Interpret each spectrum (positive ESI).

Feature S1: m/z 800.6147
strong (>30%): 184.073 [C5H15NO4P+]
medium (5-30%): 800.617 [C45H87NO8P+ precursor]
Annotation: Likely formula C45H86NO8P ([M+H]+, ion C45H87NO8P+). Confidence 0.98. Observed at 10.7 min. CE 25.

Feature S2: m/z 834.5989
strong (>30%): 184.073 [C5H15NO4P+]
medium (5-30%): 834.603 [C48H85NO8P+ precursor]
weak (<5%): 86.097 [C5H12N+]
Annotation: [M+H]+ of PC 40:6, C48H84NO8P. Confidence 0.97. Observed at 10.7 min. CE 25.

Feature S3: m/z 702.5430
strong (>30%): 339.289 [C21H39O3+]
medium (5-30%): 83.086 [C6H11+] 95.086 [C7H11+] 266.284 [C18H36N+] 311.257 313.273 [C19H37O3+] 364.260 [C22H36O4+•] 390.276
weak (<5%): 81.070 [C6H9+] 97.101 [C7H13+] 109.101 [C8H13+] 121.101 [C9H13+] 279.268 [C19H35O+] 561.522
Annotation: Composition C39H77NO7P+; not identified further. Likely class: Glycerophospholipids. Confidence 0.99. Observed at 10.7 min. CE 25.

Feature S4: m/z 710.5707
strong (>30%): 365.304
medium (5-30%): 79.055 [C6H7+] 81.070 [C6H9+] 83.086 [C6H11+] 91.055 [C7H7+] 93.070 [C7H9+] 95.086 [C7H11+] 107.086 [C8H11+] 109.101 [C8H13+] 119.086 [C9H11+] 121.101 [C9H13+] 131.085 [C10H11+] 133.101 [C10H13+] 135.117 [C10H15+] 293.225 311.237 [C22H31O+] 363.289 [C23H39O3+] 385.272
Annotation: Level 3: DG 20:2_22:6 | C45H72O5 | [M+NH4]+. Chain lengths come from the fragments; sn-positions and double-bond positions are open. Observed at 10.7 min. CE 25.

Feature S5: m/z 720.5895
strong (>30%): 184.073 [C5H15NO4P+]
medium (5-30%): 720.586 [C40H83NO7P+ precursor]
Annotation: Level 3: PC O-32:0 | C40H82NO7P | [M+H]+. Only the total of carbons and double bonds is known. Observed at 10.7 min. CE 25.

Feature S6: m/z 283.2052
strong (>30%): 283.205 [C20H27O+ precursor]
medium (5-30%): 93.070 [C7H9+] 227.142 241.194 265.195 [C20H25+]
weak (<5%): 81.071 [C6H9+] 89.060 95.086 [C7H11+] 105.070 [C8H9+] 109.101 [C8H13+] 119.086 [C9H11+] 121.101 [C9H13+] 145.101 [C11H13+] 161.095 173.132 [C13H17+] 187.148 [C14H19+] 209.132 [C16H17+] 213.127 [C15H17O+]
Annotation: Composition C20H27O+; not identified further. Confidence 1.00. Observed at 10.7 min. CE 25.
Possible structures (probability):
7% CC1=CC(=O)CC(C)=CCC(=O)C(C)=CC2C(CC1)C2(C)C as [M+H-H2O]+
5% 3,4-didehydroretinal, CC(C=CC=C(C)C=CC1=C(C)C=CCC1(C)C)=CC=O as [M+H]+
5% 4-hydroxyretinal, CC(C=CC=C(C)C=CC1=C(C)C(O)CCC1(C)C)=CC=O as [M+H-H2O]+
5% CC1=CC(=O)C(O)C(C)=CC(CO)C(C)CC2C=C(C)C2CC1 as [M+H-2H2O]+
78% other

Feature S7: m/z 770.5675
strong (>30%): 629.549 [C41H73O4+]
medium (5-30%): 95.086 [C7H11+] 341.304
weak (<5%): 81.070 [C6H9+] 184.073
Annotation: Fragments are those of a phosphatidylethanolamine. Mass fits PE 38:3, C43H80NO8P, as [M+H]+. Sum composition; the individual chains are not resolved. Observed at 10.7 min. CE 25.

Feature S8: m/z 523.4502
strong (>30%): 267.210 [C20H27+]
medium (5-30%): 185.132 [C14H17+] 197.132 [C15H17+] 211.148 [C16H19+]
weak (<5%): 183.116 [C14H15+] 225.163
Annotation: Composition C36H59O2+; not identified further. Confidence 0.96. Observed at 10.7 min. CE 25.

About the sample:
Sample origin: Mus musculus
Acquired on: Thermo Q Exactive Plus Orbitrap
Study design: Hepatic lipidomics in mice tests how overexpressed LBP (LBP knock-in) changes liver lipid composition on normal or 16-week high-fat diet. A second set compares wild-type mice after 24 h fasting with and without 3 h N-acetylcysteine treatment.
Time: 3 h NAC
Treatment: 24 h fasting then N-acetylcysteine
Genotype: wild type
Method: positive mode, reversed phase C18
Material: liver
Data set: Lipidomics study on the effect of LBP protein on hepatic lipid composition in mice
